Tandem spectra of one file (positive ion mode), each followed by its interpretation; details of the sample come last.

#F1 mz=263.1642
strong (>30%): 163.1118 [C11H15O+] 217.1580 245.1535 [C16H21O2+ (loss of H2O)] 263.1646 [C16H23O3+ (precursor)]
medium (5-30%): 105.0701 [C8H9+] 119.0857 [C9H11+] 121.1014 [C9H13+] 133.1010 147.1169 [C11H15+] 157.1014 159.1169 161.0961 [C11H13O+] 187.1119 [C13H15O+ (loss of C3H8O2)] 189.0912 [C12H13O2+ (loss of C4H10O)] 203.1065 [C13H15O2+ (loss of C3H8O)] 203.1429 [C14H19O+ (loss of C2H4O2)] 231.1012 245.1163
-> Ion formula C16H23O3+; adduct and structure open. It comes off at 558 s.

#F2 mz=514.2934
strong (>30%): 104.1074 [C5H14NO+] 184.0734 [C5H15NO4P+]
medium (5-30%): 81.0704 [C6H9+] 86.0970 [C5H12N+] 93.0702 [C7H9+] 95.0496 [C6H7O+] 95.0859 [C7H11+] 105.0701 [C8H9+] 107.0858 [C8H11+] 109.0652 [C7H9O+] 119.0857 [C9H11+] 121.1009 [C9H13+] 125.0000 [C2H6O4P+] 133.1012 145.1013 149.0961 [C10H13O+] 214.1263 496.2801
-> [M+H]+ of LPC 18:5, C26H44NO7P (rule-based lipid annotation). The chain is known only by its carbons and double bonds. It comes off at 565 s.

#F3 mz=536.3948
strong (>30%): 536.3953 [C31H54NO6+ (precursor)]
medium (5-30%): 81.0705 [C6H9+] 93.0705 [C7H9+] 95.0862 [C7H11+] 104.1075 [C5H14NO+] 107.0855 [C8H11+] 109.1016 [C8H13+] 119.0858 [C9H11+] 121.1012 [C9H13+] 133.1013 147.1168 [C11H15+] 156.1023 [C8H14NO2+] 159.1170 324.2547 [C19H34NO3+] 444.3484 [C28H46NO3+ (loss of C3H8O3)] 462.3575 500.3749 [C31H50NO4+ (loss of 2 H2O)] 518.3848 [C31H52NO5+ (loss of H2O)]
-> Ion formula C31H54NO6+; adduct and structure open. It comes off at 564 s.

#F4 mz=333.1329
strong (>30%): 149.0960 [C10H13O+] 259.0964 [C15H15O4+ (loss of C3H6O2)] 287.1278 [C17H19O4+ (loss of CH2O2)]
medium (5-30%): 107.0858 [C8H11+] 119.0856 [C9H11+] 121.1014 [C9H13+] 135.0805 [C9H11O+] 157.1013 171.1166 [C13H15+] 185.0959 [C13H13O+] 213.0913 [C14H13O2+] 227.1067 [C15H15O2+] 241.0858 [C15H13O3+ (loss of C3H8O3)] 255.1016 [C16H15O3+ (loss of C2H6O3)] 287.1971 315.1218 315.1955 333.1325 [C18H21O6+ (precursor)]
-> C18H21O6+; most likely C18H20O6 as [M+H]+. No structure assigned. It comes off at 567 s.

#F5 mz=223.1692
strong (>30%): 95.0861 [C7H11+] 121.1015 [C9H13+] 149.0235 177.1639 [C13H21+ (loss of CH2O2)] 205.1588 [C14H21O+ (loss of H2O)] 223.1690 [C14H23O2+ (precursor)]
medium (5-30%): 81.0706 [C6H9+] 93.0705 [C7H9+] 105.0703 [C8H9+] 107.0860 [C8H11+] 109.1015 [C8H13+] 135.1170 [C10H15+ (loss of C4H8O2)] 145.1012 147.1168 [C11H15+ (loss of C3H8O2)] 149.0963 [C10H13O+ (loss of C4H10O)] 163.1117 [C11H15O+ (loss of C3H8O)] 165.1275 [C11H17O+ (loss of C3H6O)] 187.1485 [C14H19+ (loss of 2 H2O)]
-> Ion formula C14H23O2+; adduct and structure open. It comes off at 558 s.

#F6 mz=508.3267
strong (>30%): 104.1074 [C5H14NO+] 508.3274 [C28H46NO7+ (precursor)]
medium (5-30%): 132.1020 [C6H14NO2+] 178.1073 [C7H16NO4+]
weak (<5%): 86.0970 [C5H12N+]
-> Ion formula C28H46NO7+; adduct and structure open. It comes off at 567 s.

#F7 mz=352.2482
strong (>30%): 95.0861 [C7H11+] 119.0858 [C9H11+] 121.1015 [C9H13+] 133.1012 175.1484 [C13H19+] 205.1221 [C13H17O2+] 235.1693 [C15H23O2+] 257.1897 271.1693 [C18H23O2+ (loss of C2H11NO2)] 275.2006 [C18H27O2+ (loss of C2H7NO2)] 289.1794 299.1642 299.2005 [C20H27O2+ (loss of 2 H2O + NH3)] 317.1745 317.2113 [C20H29O3+ (loss of H2O + NH3)] 335.1849 335.2221 [C20H31O4+ (loss of NH3)]
medium (5-30%): 159.1171
-> C20H34NO4+; most likely C20H30O4 as [M+NH4]+. No structure assigned. It comes off at 558 s.

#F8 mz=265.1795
strong (>30%): 247.1691 [C16H23O2+ (loss of H2O)]
medium (5-30%): 131.0856 [C10H11+] 145.1011 159.1167 191.1065 [C12H15O2+ (loss of C4H10O)] 201.1637 [C15H21+ (loss of CH2O2 + H2O)] 205.1222 [C13H17O2+ (loss of C3H8O)] 219.1740
weak (<5%): 105.0702 117.0701 119.0857 [C9H11+] 133.1012 147.1168 163.1116 [C11H15O+] 173.1325 177.0910 219.1389 265.1804 [C16H25O3+ (precursor)]
-> C16H25O3+; most likely C16H24O3 as [M+H]+. No structure assigned. It comes off at 568 s.

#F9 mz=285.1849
strong (>30%): 285.1852 [C19H25O2+ (precursor)]
medium (5-30%): 81.0704 [C6H9+] 107.0862 [C8H11+] 119.0857 [C9H11+] 133.1011 145.1011 157.1012 169.1012 [C13H13+] 171.1170 [C13H15+] 183.1167 [C14H15+] 197.1326 [C15H17+ (loss of C4H8O2)] 201.1271 [C14H17O+ (loss of C5H8O)] 211.1483 [C16H19+ (loss of C3H6O2)] 225.1267 239.1432 [C17H19O+ (loss of C2H6O)] 243.1378 [C16H19O2+ (loss of C3H6)] 267.1396 267.1740
-> Ion formula C19H25O2+; adduct and structure open. It comes off at 564 s.

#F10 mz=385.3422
strong (>30%): 116.0709 [C5H10NO2+] 214.1801 [C12H24NO2+] 385.3426 [C22H45N2O3+ (precursor)]
medium (5-30%): 325.3213 [C20H41N2O+ (loss of C2H4O2)]
weak (<5%): 84.0450 102.0554 227.2117
-> C22H45N2O3+; most likely C22H44N2O3 as [M+H]+. No structure assigned. Class: Organonitrogen compounds. It comes off at 567 s.

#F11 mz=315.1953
strong (>30%): 315.1959 [C20H27O3+ (precursor)]
medium (5-30%): 81.0704 [C6H9+] 105.0339 [C7H5O+] 119.0858 [C9H11+] 121.1014 [C9H13+] 133.1010 157.1012 159.1170 171.1168 [C13H15+] 209.1328 [C16H17+] 213.1277 [C15H17O+] 223.1480 [C17H19+ (loss of C3H8O3)] 254.2478 255.1376 269.1540 [C18H21O2+ (loss of C2H6O)] 269.1897 297.1487 297.1853 [C20H25O2+ (loss of H2O)]
-> Ion formula C20H27O3+; adduct and structure open. It comes off at 565 s.

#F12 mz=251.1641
strong (>30%): 95.0861 [C7H11+] 107.0859 [C8H11+] 109.1015 [C8H13+] 135.0441 [C8H7O2+] 135.0806 [C9H11O+] 145.1012 159.0807 159.1172 163.1118 [C11H15O+ (loss of C4H8O2)] 173.1328 [C13H17+ (loss of C2H6O3)] 191.1431 [C13H19O+ (loss of C2H4O2)] 215.0704 219.1380 [C14H19O2+ (loss of CH4O)] 233.1534 [C15H21O2+ (loss of H2O)] 251.1642 [C15H23O3+ (precursor)]
medium (5-30%): 131.0858 [C10H11+] 177.0907 [C11H13O2+ (loss of C4H10O)] 205.1582
-> C15H23O3+; most likely C15H22O3 as [M+H]+. No structure assigned. It comes off at 563 s.

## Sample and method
Source given for the study: environmental samples
MS platform: Q Exactive
Preparation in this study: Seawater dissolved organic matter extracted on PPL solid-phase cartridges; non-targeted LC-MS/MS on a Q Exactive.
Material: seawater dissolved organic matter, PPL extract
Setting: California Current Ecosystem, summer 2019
Extract: PPL solid-phase extraction
Project: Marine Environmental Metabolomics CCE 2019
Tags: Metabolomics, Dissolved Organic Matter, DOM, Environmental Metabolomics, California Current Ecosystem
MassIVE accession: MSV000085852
